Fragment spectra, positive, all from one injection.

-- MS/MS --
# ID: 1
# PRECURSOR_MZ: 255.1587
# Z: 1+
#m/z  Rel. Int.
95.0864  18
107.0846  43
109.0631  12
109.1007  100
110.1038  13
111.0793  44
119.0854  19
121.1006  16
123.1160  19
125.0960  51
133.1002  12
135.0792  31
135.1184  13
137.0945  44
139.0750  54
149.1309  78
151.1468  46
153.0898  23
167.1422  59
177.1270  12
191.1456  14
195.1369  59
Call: Main product ions: 195.1369 C12H19O2+, 167.1422 C11H19O+, 149.1309 C11H17+, 109.1007 C8H13+. Composition C14H23O4+; not identified further. Elutes at 5.2 min.

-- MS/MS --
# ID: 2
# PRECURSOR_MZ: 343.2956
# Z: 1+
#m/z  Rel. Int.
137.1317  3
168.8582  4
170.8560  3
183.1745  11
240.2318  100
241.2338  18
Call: Composition C19H39N2O3+; not identified further. Class: Carboxylic acids and derivatives. Elutes at 5.4 min.

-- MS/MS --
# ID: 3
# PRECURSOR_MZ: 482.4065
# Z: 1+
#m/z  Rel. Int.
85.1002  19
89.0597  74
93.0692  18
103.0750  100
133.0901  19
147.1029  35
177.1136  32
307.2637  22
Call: Composition C25H56NO7+; not identified further. Class: Organooxygen compounds. Elutes at 8.0 min.

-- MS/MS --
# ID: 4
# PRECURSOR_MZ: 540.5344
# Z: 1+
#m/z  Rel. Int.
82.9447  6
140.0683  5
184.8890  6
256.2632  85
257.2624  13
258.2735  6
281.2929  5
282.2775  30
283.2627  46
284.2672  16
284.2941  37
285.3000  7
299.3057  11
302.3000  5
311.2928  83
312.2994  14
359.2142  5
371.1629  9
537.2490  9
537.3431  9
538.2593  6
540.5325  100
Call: Composition C34H70NO3+; not identified further. Elutes at 10.6 min.

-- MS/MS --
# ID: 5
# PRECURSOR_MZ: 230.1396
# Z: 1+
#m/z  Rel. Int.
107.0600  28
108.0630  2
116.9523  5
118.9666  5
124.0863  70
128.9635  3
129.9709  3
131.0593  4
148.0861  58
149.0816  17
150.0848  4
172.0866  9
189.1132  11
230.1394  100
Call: Composition C12H16N5+; not identified further. Class: Diazines. Elutes at 12.2 min.

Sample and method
Source given for the study: Marine Sediment
MS platform: impact
Study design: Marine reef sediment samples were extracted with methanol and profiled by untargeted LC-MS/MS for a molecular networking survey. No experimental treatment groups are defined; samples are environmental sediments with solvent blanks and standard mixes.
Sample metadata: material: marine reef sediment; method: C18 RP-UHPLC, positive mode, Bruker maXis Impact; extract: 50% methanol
Project: SEED Sediment Samples Dec 2018
Keywords: Marine Sediment, Reef, Soil
MassIVE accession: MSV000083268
